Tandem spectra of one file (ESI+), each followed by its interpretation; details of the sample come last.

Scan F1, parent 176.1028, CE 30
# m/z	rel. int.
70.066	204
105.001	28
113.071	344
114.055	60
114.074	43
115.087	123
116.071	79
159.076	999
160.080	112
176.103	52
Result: [M+H]+, C6H13N3O3, NC(=O)NCCCC(N)C(=O)O, Citrulline [level 2]. Elutes at 606 s.
Peaks: 176.103: precursor; 159.076: C6H11N2O3+ loss of NH3; 116.071: C5H10NO2+ (*CCCC(N)C(=O)O); 115.087: C5H11N2O+ loss of CH3NO2; 114.055: C5H8NO2+ loss of CH6N2O; 113.071: C5H9N2O+ loss of CH5NO2; 70.066: C4H8N+

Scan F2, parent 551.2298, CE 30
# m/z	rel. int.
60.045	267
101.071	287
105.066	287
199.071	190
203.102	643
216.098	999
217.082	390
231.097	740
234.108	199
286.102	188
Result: Likely formula C20H34N6O12 ([M+H]+, ion C20H35N6O12+). Class: Carboxylic acids and derivatives. Estimated probability 0.93. Elutes at 596 s.
Peaks: 234.108: C8H16N3O5+; 231.097: C9H15N2O5+; 217.082: C8H13N2O5+; 216.098: C8H14N3O4+; 203.102: C8H15N2O4+; 199.071: C8H11N2O4+; 105.066: C3H9N2O2+; 101.071: C4H9N2O+; 60.045: C2H6NO+
Candidates for C20H34N6O12 [M+H]+, with the chance of each: CC(O)C(N)C(=O)NC(CCC(=O)O)C(=O)NC(CO)C(=O)NC(CCC(N)=O)C(=O)NC(CO)C(=O)O (in silico), p=0.15; none of these, p=0.85

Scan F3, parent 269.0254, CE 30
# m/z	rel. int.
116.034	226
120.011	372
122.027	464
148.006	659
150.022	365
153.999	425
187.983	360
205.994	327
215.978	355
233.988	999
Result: Likely formula C7H12N2O5S2 ([M+H]+, ion C7H13N2O5S2+). Class: Carboxylic acids and derivatives. Estimated probability 0.99. Elutes at 610 s.
Peaks: 233.988: C7H8NO4S2+ loss of H2O + NH3; 215.978: C7H6NO3S2+ loss of 2 H2O + NH3; 205.994: C6H8NO3S2+ loss of CH5NO2; 187.983: C6H6NO2S2+ loss of CH7NO3; 153.999: C3H8NO2S2+; 150.022: C4H8NO3S+; 148.006: C4H6NO3S+; 122.027: C3H8NO2S+; 120.011: C3H6NO2S+; 116.034: C4H6NO3+

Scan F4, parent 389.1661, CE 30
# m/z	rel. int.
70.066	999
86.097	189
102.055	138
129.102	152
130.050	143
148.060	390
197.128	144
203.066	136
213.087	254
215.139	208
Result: Likely formula C15H24N4O8 ([M+H]+, ion C15H25N4O8+). Estimated probability 0.96. Elutes at 565 s.
Peaks: 215.139: C10H19N2O3+; 213.087: C9H13N2O4+; 203.066: C7H11N2O5+; 197.128: C10H17N2O2+; 148.060: C5H10NO4+; 130.050: C5H8NO3+; 129.102: C6H13N2O+; 102.055: C4H8NO2+; 86.097: C5H12N+; 70.066: C4H8N+
Candidates for C15H24N4O8 [M+H]+, with the chance of each: CC(NC(=O)C(CO)NC(=O)C(CC(=O)O)NC(=O)C1CCCN1)C(=O)O (in silico), p=0.12; none of these, p=0.88

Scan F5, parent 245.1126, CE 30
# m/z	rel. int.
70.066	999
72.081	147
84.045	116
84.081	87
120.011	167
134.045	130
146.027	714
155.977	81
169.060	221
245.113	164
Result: Likely formula C10H16N2O5 ([M+H]+, ion C10H17N2O5+). Class: Carboxylic acids and derivatives. Estimated probability 0.98. Elutes at 564 s.
Peaks: 245.113: precursor; 169.060: C7H9N2O3+ loss of C3H8O2; 134.045: C4H8NO4+; 84.081: C5H10N+; 84.045: C4H6NO+; 72.081: C4H10N+; 70.066: C4H8N+
Candidates for C10H16N2O5 [M+H]+, with the chance of each: Prolylglutamic acid, O=C(O)CCC(NC(=O)C1CCCN1)C(=O)O, p=0.50; none of these, p=0.50

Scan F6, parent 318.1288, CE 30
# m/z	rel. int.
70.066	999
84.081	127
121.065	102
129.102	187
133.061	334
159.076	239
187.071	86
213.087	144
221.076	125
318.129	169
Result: Ion C12H20N3O7+; neutral C12H19N3O7, RDBE 5; structure open. Elutes at 607 s.
Peaks: 318.129: precursor; 221.076: C7H13N2O6+ loss of C5H7NO; 213.087: C9H13N2O4+; 187.071: C7H11N2O4+; 159.076: C6H11N2O3+; 133.061: C4H9N2O3+; 129.102: C6H13N2O+; 121.065: C8H9O+; 84.081: C5H10N+; 70.066: C4H8N+

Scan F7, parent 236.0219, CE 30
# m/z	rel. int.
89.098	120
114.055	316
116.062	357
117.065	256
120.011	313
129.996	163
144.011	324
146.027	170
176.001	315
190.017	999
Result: Likely formula C7H9NO6S ([M+H]+, ion C7H10NO6S+). Estimated probability 0.98. Elutes at 570 s.
Peaks: 190.017: C6H8NO4S+ loss of CH2O2; 176.001: C5H6NO4S+ loss of C2H4O2; 146.027: C5H8NO2S+ loss of C2H2O4; 144.011: C5H6NO2S+ loss of C2H4O4; 129.996: C4H4NO2S+; 120.011: C3H6NO2S+; 114.055: C5H8NO2+

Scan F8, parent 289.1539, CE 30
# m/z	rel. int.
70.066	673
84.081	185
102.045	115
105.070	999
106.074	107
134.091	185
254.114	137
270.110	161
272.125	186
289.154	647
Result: Ion formula C16H21N2O3+; adduct and structure open. Estimated probability 0.98. Elutes at 598 s.
Peaks: 289.154: precursor; 105.070: C8H9+; 84.081: C5H10N+; 70.066: C4H8N+

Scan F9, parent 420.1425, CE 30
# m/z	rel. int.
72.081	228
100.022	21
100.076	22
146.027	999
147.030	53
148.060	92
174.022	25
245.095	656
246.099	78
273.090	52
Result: Likely formula C16H25N3O8S ([M+H]+, ion C16H26N3O8S+). Estimated probability 0.94. Elutes at 570 s.
Peaks: 273.090: C11H17N2O4S+; 245.095: C10H17N2O3S+; 148.060: C5H10NO4+; 146.027: C5H8NO2S+; 72.081: C4H10N+

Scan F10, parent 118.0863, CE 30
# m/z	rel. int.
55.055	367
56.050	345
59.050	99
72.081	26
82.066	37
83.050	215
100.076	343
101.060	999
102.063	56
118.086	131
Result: C5H11NO2, [M+H]+: 5-aminopentanoate or an isomer (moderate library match). C(CN)CCC(=O)O Alternative with the same formula: 3-Amino-2,2-dimethylpropanoic acid (CC(C)(CN)C(=O)O). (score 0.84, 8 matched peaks). Elutes at 581 s.
Peaks: 118.086: precursor; 101.060: C5H9O2+ loss of NH3; 100.076: C5H10NO+ loss of H2O; 83.050: C5H7O+ loss of H2O + NH3; 82.066: C5H8N+ loss of 2 H2O; 72.081: C4H10N+ loss of CH2O2; 59.050: C3H7O+ loss of C2H5NO; 56.050: C3H6N+ loss of C2H6O2; 55.055: C4H7+ loss of CH5NO2

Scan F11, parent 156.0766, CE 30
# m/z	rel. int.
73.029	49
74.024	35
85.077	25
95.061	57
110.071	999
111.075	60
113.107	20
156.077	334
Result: Ion formula C6H10N3O2+; adduct and structure open. Class: Carboxylic acids and derivatives. Estimated probability 1.00. Elutes at 613 s.
Peaks: 156.077: precursor; 110.071: C5H8N3+ loss of CH2O2; 95.061: C5H7N2+ loss of CH3NO2; 73.029: C3H5O2+ loss of C3H5N3

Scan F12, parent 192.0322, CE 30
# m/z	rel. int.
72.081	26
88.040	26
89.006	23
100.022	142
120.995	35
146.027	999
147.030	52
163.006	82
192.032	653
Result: Likely formula C6H9NO4S ([M+H]+, ion C6H10NO4S+). Class: Carboxylic acids and derivatives. Estimated probability 0.99. Elutes at 604 s.
Peaks: 192.032: precursor; 163.006: C5H7O4S+ loss of CH3N; 146.027: C5H8NO2S+ loss of CH2O2; 100.022: C4H6NS+ loss of C2H4O4
Candidates for C6H9NO4S [M+H]+, with the chance of each: thiomorpholine-2,5-dicarboxylic acid, O=C(O)C1CSC(C(=O)O)CN1, p=0.19; 2-methyl-1,3-thiazolidine-2,4-dicarboxylic acid, CC1(C(=O)O)NC(C(=O)O)CS1, p=0.19; thiomorpholine-3,5-dicarboxylic acid, O=C(O)C1CSCC(C(=O)O)N1, p=0.06; 2-(carboxymethyl)-1,3-thiazolidine-4-carboxylic acid, O=C(O)CC1NC(C(=O)O)CS1, p=0.04; none of these, p=0.52

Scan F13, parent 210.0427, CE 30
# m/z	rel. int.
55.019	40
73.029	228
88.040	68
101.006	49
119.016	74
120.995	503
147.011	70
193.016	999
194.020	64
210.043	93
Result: Ion formula C6H12NO5S+; adduct and structure open. Class: Carboxylic acids and derivatives. Estimated probability 1.00. Elutes at 603 s.
Peaks: 210.043: precursor; 193.016: C6H9O5S+ loss of NH3; 147.011: C5H7O3S+ loss of CH5NO2; 120.995: C3H5O3S+ loss of C3H7NO2; 119.016: C4H7O2S+ loss of C2H5NO3; 101.006: C4H5OS+; 88.040: C3H6NO2+; 73.029: C3H5O2+; 55.019: C3H3O+

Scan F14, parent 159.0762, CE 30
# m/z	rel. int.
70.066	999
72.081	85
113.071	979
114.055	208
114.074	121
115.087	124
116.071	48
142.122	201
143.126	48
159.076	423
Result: Tentative composition C6H11N2O3+. Estimated probability 0.61. Elutes at 614 s.
Peaks: 159.076: precursor; 116.071: C5H10NO2+ loss of HNCO; 115.087: C5H11N2O+ loss of CO2; 114.055: C5H8NO2+ loss of CH3NO; 113.071: C5H9N2O+ loss of CH2O2; 72.081: C4H10N+ loss of C2HNO3; 70.066: C4H8N+ loss of C2H3NO3

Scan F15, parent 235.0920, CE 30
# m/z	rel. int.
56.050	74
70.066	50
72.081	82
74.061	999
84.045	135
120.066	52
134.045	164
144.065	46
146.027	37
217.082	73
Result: Likely formula C8H14N2O6 ([M+H]+, ion C8H15N2O6+). Estimated probability 0.94. Elutes at 597 s.
Peaks: 217.082: C8H13N2O5+ loss of H2O; 144.065: C6H10NO3+ loss of C2H5NO3; 134.045: C4H8NO4+; 120.066: C4H10NO3+; 84.045: C4H6NO+; 74.061: C3H8NO+; 72.081: C4H10N+; 70.066: C4H8N+; 56.050: C3H6N+
Candidates for C8H14N2O6 [M+H]+, with the chance of each: Thr-Asp, CC(O)C(N)C(=O)NC(CC(=O)O)C(=O)O, p=0.43; none of these, p=0.57

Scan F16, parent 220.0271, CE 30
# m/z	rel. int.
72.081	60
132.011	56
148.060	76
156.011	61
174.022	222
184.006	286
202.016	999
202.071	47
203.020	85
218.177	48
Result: Ion formula C7H10NO5S+; adduct and structure open. Estimated probability 0.98. Elutes at 573 s.
Peaks: 202.016: C7H8NO4S+ loss of H2O; 184.006: C7H6NO3S+ loss of 2 H2O; 174.022: C6H8NO3S+ loss of CH2O2; 156.011: C6H6NO2S+ loss of CH2O2 + H2O; 148.060: C5H10NO4+ loss of C2OS; 132.011: C4H6NO2S+ loss of C3H4O3; 72.081: C4H10N+
Candidates for C7H9NO5S [M+H]+, with the chance of each: O=C(O)CC1SCC(C(=O)O)NC1=O (in silico), p=0.09; O=C(O)C=CC(=O)NC(CS)C(=O)O (in silico), p=0.04; none of these, p=0.87

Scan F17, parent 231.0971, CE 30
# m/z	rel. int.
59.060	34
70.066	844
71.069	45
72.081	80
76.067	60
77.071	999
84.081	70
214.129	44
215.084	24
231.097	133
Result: Likely formula C9H14N2O5 ([M+H]+, ion C9H15N2O5+). Estimated probability 0.99. Elutes at 610 s.
Peaks: 231.097: precursor; 84.081: C5H10N+; 77.071: C2H9N2O+; 72.081: C4H10N+; 70.066: C4H8N+
Candidates for C9H14N2O5 [M+H]+, with the chance of each: H-Pro-Asp-OH, O=C(O)CC(NC(=O)C1CCCN1)C(=O)O, p=0.50; none of these, p=0.50

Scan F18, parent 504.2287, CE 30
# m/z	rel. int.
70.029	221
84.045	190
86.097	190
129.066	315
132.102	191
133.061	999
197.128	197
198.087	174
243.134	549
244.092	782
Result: Likely formula C20H33N5O10 ([M+H]+, ion C20H34N5O10+). Estimated probability 0.95. Elutes at 569 s.
Peaks: 244.092: C9H14N3O5+; 243.134: C11H19N2O4+; 198.087: C8H12N3O3+; 197.128: C10H17N2O2+; 133.061: C4H9N2O3+; 132.102: C6H14NO2+; 129.066: C5H9N2O2+; 86.097: C5H12N+; 84.045: C4H6NO+; 70.029: C3H4NO+

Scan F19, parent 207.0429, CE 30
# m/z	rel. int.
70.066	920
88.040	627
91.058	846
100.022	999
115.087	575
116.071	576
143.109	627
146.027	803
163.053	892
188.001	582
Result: Tentative composition C6H11N2O4S+. Estimated probability 0.88. Elutes at 573 s.
Peaks: 163.053: C5H11N2O2S+ loss of CO2; 146.027: C5H8NO2S+ loss of CH3NO2; 116.071: C5H10NO2+ loss of CHNO2S; 115.087: C5H11N2O+ loss of CO3S; 100.022: C4H6NS+; 91.058: C4H11S+; 88.040: C3H6NO2+; 70.066: C4H8N+

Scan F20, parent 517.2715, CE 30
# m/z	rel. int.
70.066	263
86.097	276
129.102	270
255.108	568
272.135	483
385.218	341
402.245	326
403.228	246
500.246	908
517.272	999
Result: Likely formula C20H36N8O8 ([M+H]+, ion C20H37N8O8+). Class: Polypeptides. Estimated probability 0.98. Elutes at 600 s.
Peaks: 517.272: precursor; 500.246: C20H34N7O8+ loss of NH3; 402.245: C16H32N7O5+; 385.218: C16H29N6O5+; 129.102: C6H13N2O+; 86.097: C5H12N+; 70.066: C4H8N+

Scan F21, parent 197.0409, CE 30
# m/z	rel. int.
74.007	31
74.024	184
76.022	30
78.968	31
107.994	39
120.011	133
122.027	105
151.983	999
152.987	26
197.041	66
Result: Likely formula C5H12N2O2S2 ([M+H]+, ion C5H13N2O2S2+). Class: Carboxylic acids and derivatives. Estimated probability 0.98. Elutes at 617 s.
Peaks: 197.041: precursor; 151.983: C3H6NO2S2+ loss of C2H7N; 122.027: C3H8NO2S+ loss of C2H5NS; 120.011: C3H6NO2S+ loss of C2H7NS; 74.024: C2H4NO2+
Candidates for C5H12N2O2S2 [M+H]+, with the chance of each: 2-amino-3-(2-aminoethyldisulfanyl)propanoic acid, NCCSSCC(N)C(=O)O, p=0.49; none of these, p=0.51

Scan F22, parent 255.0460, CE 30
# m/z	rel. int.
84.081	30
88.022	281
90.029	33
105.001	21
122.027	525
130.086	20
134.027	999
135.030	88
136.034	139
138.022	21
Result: Likely formula C7H14N2O4S2 ([M+H]+, ion C7H15N2O4S2+). Class: Carboxylic acids and derivatives. Estimated probability 0.96. Elutes at 615 s.
Peaks: 134.027: C4H8NO2S+; 122.027: C3H8NO2S+; 88.022: C3H6NS+
Candidates for C7H14N2O4S2 [M+H]+, with the chance of each: Djenkolic Acid, NC(CSCSCC(N)C(=O)O)C(=O)O, p=0.44; NC(CCSSCC(N)C(=O)O)C(=O)O, p=0.24; O=C(O)C(CS)NCNC(CS)C(=O)O, p=0.08; CC(SSCC(N)C(=O)O)C(N)C(=O)O, p=0.04; O=C(O)CSCNCNCSCC(=O)O, p=0.03; none of these, p=0.17

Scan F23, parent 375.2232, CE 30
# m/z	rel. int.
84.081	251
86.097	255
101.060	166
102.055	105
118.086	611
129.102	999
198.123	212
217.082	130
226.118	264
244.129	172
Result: Likely formula C16H30N4O6 ([M+H]+, ion C16H31N4O6+). Estimated probability 0.98. Elutes at 567 s.
Peaks: 244.129: C10H18N3O4+; 226.118: C10H16N3O3+; 217.082: C8H13N2O5+; 198.123: C9H16N3O2+; 129.102: C6H13N2O+; 118.086: C5H12NO2+; 102.055: C4H8NO2+; 101.060: C5H9O2+; 86.097: C5H12N+; 84.081: C5H10N+

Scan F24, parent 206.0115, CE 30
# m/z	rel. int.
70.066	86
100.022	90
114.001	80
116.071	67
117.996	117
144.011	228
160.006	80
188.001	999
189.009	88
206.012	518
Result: Likely formula C6H7NO5S ([M+H]+, ion C6H8NO5S+). Class: Carboxylic acids and derivatives. Estimated probability 0.84. Elutes at 576 s.
Peaks: 206.012: precursor; 188.001: C6H6NO4S+ loss of H2O; 160.006: C5H6NO3S+ loss of CH2O2; 144.011: C5H6NO2S+ loss of CH2O3; 117.996: C3H4NO2S+ loss of C3H4O3; 114.001: C4H4NOS+ loss of C2H4O4; 100.022: C4H6NS+; 70.066: C4H8N+
Candidates for C6H7NO5S [M+H]+, with the chance of each: O=C(O)C1=NC(C(=O)O)CS(=O)C1 (in silico), p=0.20; none of these, p=0.80

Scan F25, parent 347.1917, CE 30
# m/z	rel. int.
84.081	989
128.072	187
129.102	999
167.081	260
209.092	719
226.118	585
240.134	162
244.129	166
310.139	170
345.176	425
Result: Likely formula C14H26N4O6 ([M+H]+, ion C14H27N4O6+). Estimated probability 0.96. Elutes at 613 s.
Peaks: 244.129: C10H18N3O4+; 240.134: C11H18N3O3+; 226.118: C10H16N3O3+; 167.081: C8H11N2O2+; 129.102: C6H13N2O+; 84.081: C5H10N+

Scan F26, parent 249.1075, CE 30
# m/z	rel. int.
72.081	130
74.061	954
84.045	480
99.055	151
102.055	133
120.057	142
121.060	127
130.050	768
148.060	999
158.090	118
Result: Likely formula C9H16N2O6 ([M+H]+, ion C9H17N2O6+). Class: Carboxylic acids and derivatives. Estimated probability 0.99. Elutes at 583 s.
Peaks: 148.060: C5H10NO4+; 130.050: C5H8NO3+; 121.060: C3H9N2O3+; 120.057: C8H8O+•; 102.055: C4H8NO2+; 99.055: C4H7N2O+; 84.045: C4H6NO+; 74.061: C3H8NO+; 72.081: C4H10N+
Candidates for C9H16N2O6 [M+H]+, with the chance of each: Thr-Glu, CC(O)C(N)C(=O)NC(CCC(=O)O)C(=O)O, p=0.14; none of these, p=0.86

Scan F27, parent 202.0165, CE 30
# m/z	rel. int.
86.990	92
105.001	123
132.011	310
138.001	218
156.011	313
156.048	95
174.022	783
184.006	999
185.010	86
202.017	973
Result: Tentative composition C7H8NO4S+. Estimated probability 0.86. Elutes at 572 s.
Peaks: 202.017: precursor; 184.006: C7H6NO3S+ loss of H2O; 174.022: C6H8NO3S+ loss of CO; 156.011: C6H6NO2S+ loss of CH2O2; 138.001: C6H4NOS+ loss of CH2O2 + H2O; 132.011: C4H6NO2S+ loss of C3H2O2; 105.001: C3H5O2S+ loss of C4H3NO2; 86.990: C3H3OS+

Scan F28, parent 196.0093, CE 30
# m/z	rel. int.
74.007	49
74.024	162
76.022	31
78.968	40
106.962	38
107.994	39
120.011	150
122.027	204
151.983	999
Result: Likely formula C5H9NO3S2 ([M+H]+, ion C5H10NO3S2+). Class: Carboxylic acids and derivatives. Estimated probability 0.82. Elutes at 616 s.
Peaks: 151.983: C3H6NO2S2+ loss of C2H4O; 122.027: C3H8NO2S+ loss of C2H2OS; 120.011: C3H6NO2S+ loss of C2H4OS; 78.968: CH3S2+; 74.024: C2H4NO2+; 74.007: C2H4NS+
Candidates for C5H9NO3S2 [M+H]+, with the chance of each: NC(CSSCC=O)C(=O)O (in silico), p=0.10; none of these, p=0.90

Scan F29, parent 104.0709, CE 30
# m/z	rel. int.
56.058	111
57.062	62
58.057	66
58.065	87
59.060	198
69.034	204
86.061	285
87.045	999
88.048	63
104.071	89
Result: Likely formula C4H9NO2 ([M+H]+, ion C4H10NO2+). Estimated probability 0.97. Elutes at 580 s.
Peaks: 104.071: precursor; 87.045: C4H7O2+ loss of NH3; 86.061: C4H8NO+ loss of H2O; 69.034: C4H5O+ loss of H2O + NH3; 58.065: C3H8N+ loss of CH2O2
Candidates for C4H9NO2 [M+H]+, with the chance of each: gamma-Aminobutyric acid, NCCCC(=O)O, p=0.36; none of these, p=0.64

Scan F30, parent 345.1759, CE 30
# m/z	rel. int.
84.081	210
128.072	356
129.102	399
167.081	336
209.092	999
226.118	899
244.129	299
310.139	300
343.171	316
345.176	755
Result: Ion formula C14H25N4O6+; adduct and structure open. Estimated probability 0.91. Elutes at 614 s.
Peaks: 310.139: C14H20N3O5+ loss of H2O + NH3; 244.129: C10H18N3O4+; 226.118: C10H16N3O3+; 209.092: C10H13N2O3+; 167.081: C8H11N2O2+; 129.102: C6H13N2O+; 84.081: C5H10N+

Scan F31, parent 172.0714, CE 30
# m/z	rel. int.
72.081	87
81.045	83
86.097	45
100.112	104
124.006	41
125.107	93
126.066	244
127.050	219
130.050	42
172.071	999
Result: Ion formula C6H10N3O3+; adduct and structure open. Estimated probability 0.99. Elutes at 600 s.
Peaks: 172.071: precursor; 130.050: C5H8NO3+ loss of CH2N2; 127.050: C5H7N2O2+ loss of CH3NO; 126.066: C5H8N3O+ loss of CH2O2; 81.045: C4H5N2+ loss of C2H5NO3; 72.081: C4H10N+ loss of C2N2O3

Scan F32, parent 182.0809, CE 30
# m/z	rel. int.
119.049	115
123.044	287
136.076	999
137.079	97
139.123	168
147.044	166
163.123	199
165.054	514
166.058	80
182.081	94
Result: Level 3: C9H11NO3 | [M+H]+ | Tyrosine or isomer | c1cc(CC(N)C(=O)O)ccc1O. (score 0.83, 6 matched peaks). Elutes at 592 s.
Peaks: 182.081: precursor; 165.054: C9H9O3+ loss of NH3; 147.044: C9H7O2+ loss of H2O + NH3; 136.076: C8H10NO+ loss of CH2O2; 123.044: C7H7O2+ loss of C2H5NO; 119.049: C8H7O+ loss of CH5NO2

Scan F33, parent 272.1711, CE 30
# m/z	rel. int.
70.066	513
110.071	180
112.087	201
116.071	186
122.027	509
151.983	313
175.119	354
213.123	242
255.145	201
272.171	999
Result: Likely formula C11H21N5O3 ([M+H]+, ion C11H22N5O3+). Class: Carboxylic acids and derivatives. Estimated probability 0.99. Elutes at 604 s.
Peaks: 272.171: precursor; 255.145: C11H19N4O3+ loss of NH3; 213.123: C10H17N2O3+ loss of CH5N3; 175.119: C6H15N4O2+ loss of C5H7NO; 116.071: C5H10NO2+; 112.087: C5H10N3+; 110.071: C5H8N3+; 70.066: C4H8N+

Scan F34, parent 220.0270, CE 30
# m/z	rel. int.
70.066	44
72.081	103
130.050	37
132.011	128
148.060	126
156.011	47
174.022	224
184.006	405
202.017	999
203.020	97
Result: Ion formula C7H10NO5S+; adduct and structure open. Estimated probability 0.98. Elutes at 607 s.
Peaks: 202.017: C7H8NO4S+ loss of H2O; 184.006: C7H6NO3S+ loss of 2 H2O; 174.022: C6H8NO3S+ loss of CH2O2; 156.011: C6H6NO2S+ loss of CH2O2 + H2O; 148.060: C5H10NO4+ loss of C2OS; 132.011: C4H6NO2S+ loss of C3H4O3; 72.081: C4H10N+; 70.066: C4H8N+

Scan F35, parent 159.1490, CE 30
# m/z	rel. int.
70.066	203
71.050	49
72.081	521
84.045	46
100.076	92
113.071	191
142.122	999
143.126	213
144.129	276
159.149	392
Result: Likely formula C8H18N2O ([M+H]+, ion C8H19N2O+). Class: Carboximidic acids and derivatives. Estimated probability 0.93. Elutes at 599 s.
Peaks: 159.149: precursor; 142.122: C8H16NO+ loss of NH3; 100.076: C5H10NO+ loss of C3H9N; 84.045: C4H6NO+ loss of C4H13N; 72.081: C4H10N+ loss of C4H9NO; 71.050: C4H7O+ loss of C4H12N2; 70.066: C4H8N+ loss of C4H11NO
Candidates for C8H18N2O [M+H]+, with the chance of each: CCC=C(O)NCCCCN (in silico), p=0.12; none of these, p=0.88

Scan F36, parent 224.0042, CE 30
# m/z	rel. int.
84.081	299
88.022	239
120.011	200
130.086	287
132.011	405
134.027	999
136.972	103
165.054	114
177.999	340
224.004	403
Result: Likely formula C6H9NO4S2 ([M+H]+, ion C6H10NO4S2+). Estimated probability 0.84. Elutes at 571 s.
Peaks: 224.004: precursor; 177.999: C5H8NO2S2+ loss of CH2O2; 136.972: C3H5O2S2+ loss of C3H5NO2; 134.027: C4H8NO2S+ loss of C2H2O2S; 132.011: C4H6NO2S+ loss of C2H4O2S; 120.011: C3H6NO2S+; 88.022: C3H6NS+; 84.081: C5H10N+
Candidates for C6H11NO5S2 [M+H-H2O]+, with the chance of each: 3-Mercaptolactate-cysteine disulfide, NC(CSSCC(O)C(=O)O)C(=O)O, p=0.14; none of these, p=0.86

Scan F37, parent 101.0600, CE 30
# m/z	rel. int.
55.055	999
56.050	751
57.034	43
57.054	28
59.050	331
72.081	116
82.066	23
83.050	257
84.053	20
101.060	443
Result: Ion formula C5H9O2+; adduct and structure open. This ion alone may not settle the call. Estimated probability 0.91. Elutes at 587 s.
Peaks: 101.060: precursor; 83.050: C5H7O+ loss of H2O; 59.050: C3H7O+ loss of C2H2O; 57.034: C3H5O+ loss of C2H4O; 55.055: C4H7+ loss of CH2O2

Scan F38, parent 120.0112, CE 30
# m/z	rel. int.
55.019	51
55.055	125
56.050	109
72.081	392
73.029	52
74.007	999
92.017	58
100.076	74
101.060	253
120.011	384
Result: Ion formula C3H6NO2S+; adduct and structure open. May be an in-source fragment. Estimated probability 0.91. Elutes at 616 s.
Peaks: 120.011: precursor; 92.017: C2H6NOS+ loss of CO; 74.007: C2H4NS+ loss of CH2O2; 73.029: C3H5O2+ loss of HNS; 56.050: C3H6N+ loss of O2S; 55.019: C3H3O+ loss of H3NOS

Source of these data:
Source: Mus musculus gut microbiota
Instrument: Thermo Q Exactive Orbitrap
This injection: dose: 4 g/L; method: HILIC positive mode; material: culture medium of fecal microbiota; time: 24 h; treatment: 13C-inulin; chromatography: HILIC; SeQuant ZIC-HILIC (150 x 2.1mm, 5um)
Data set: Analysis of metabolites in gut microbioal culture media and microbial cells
